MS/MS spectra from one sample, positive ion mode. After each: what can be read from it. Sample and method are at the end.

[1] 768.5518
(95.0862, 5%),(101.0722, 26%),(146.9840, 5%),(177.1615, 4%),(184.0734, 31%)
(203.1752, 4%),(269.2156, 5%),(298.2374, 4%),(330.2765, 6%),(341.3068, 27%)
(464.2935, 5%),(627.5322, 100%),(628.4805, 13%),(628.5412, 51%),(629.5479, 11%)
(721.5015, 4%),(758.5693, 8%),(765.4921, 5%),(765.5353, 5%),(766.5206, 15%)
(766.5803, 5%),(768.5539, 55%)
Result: The ion is C43H79NO8P+. Likely class: Glycerophospholipids. Confidence 0.96. Eluted at 12.1 min.
Annotated peaks: 768.5539 C43H79NO8P+ precursor | 628.5412 C37H75NO4P+ | 627.5322 C41H71O4+ | 464.2935 C26H43NO4P+ | 341.3068 C21H41O3+ | 298.2374 C17H32NO3+ | 184.0734 C5H15NO4P+ | 146.9840 C4H4O4P+ | 95.0862 C7H11+

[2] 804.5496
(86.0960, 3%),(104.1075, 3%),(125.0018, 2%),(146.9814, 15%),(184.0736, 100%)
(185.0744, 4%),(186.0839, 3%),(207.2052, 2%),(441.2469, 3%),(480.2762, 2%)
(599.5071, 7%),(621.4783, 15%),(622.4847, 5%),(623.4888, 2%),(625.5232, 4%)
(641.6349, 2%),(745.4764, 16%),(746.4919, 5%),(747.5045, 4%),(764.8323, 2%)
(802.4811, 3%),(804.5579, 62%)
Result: The ion is C44H80NNaO8P+. Likely class: Glycerophospholipids. Confidence 0.98. Eluted at 10.9 min.
Annotated peaks: 804.5579 C44H80NNaO8P+ precursor | 745.4764 C41H71NaO8P+ (C3H9N lost) | 146.9814 C2H5NaO4P+

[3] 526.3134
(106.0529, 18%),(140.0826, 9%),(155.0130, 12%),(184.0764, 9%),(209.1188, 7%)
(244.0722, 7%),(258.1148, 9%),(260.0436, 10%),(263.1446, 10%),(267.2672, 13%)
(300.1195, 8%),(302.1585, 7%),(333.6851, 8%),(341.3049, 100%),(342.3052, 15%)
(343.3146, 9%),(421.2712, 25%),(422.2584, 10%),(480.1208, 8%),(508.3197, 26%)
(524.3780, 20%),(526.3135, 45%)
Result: The ion is C24H49NO9P+. Likely class: Glycerophospholipids. Confidence 0.99. Eluted at 8.4 min.
Annotated peaks: 526.3135 C24H49NO9P+ precursor | 421.2712 C21H42O6P+ | 341.3049 C21H41O3+ | 302.1585 C14H24NO6+ | 300.1195 C10H23NO7P+ | 267.2672 C18H35O+ | 263.1446 C19H19O+ | 258.1148 C15H16NO3+ | 244.0722 C10H15NO4P+ | 209.1188 C12H17O3+ | 184.0764 C12H10NO+

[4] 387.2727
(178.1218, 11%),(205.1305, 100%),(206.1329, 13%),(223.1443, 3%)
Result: The ion is C20H36N4NaO2+. Confidence 0.98. Eluted at 3.5 min.
Annotated peaks: 205.1305 C10H18N2NaO+

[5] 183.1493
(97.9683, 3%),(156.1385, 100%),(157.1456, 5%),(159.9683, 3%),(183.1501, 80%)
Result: C10H19N2O+; most likely C10H18N2O as [M+H]+. No structure assigned. Confidence 0.99. Eluted at 3.6 min.
Annotated peaks: 183.1501 C10H19N2O+ precursor | 156.1385 C9H18NO+ (HCN lost)

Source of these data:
Instrument: maXis
Study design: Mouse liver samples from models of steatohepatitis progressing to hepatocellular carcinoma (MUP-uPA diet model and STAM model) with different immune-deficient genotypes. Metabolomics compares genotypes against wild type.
Run type: blank
Title: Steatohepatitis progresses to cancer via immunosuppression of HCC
Keywords: HCC, NAFLD, NASH
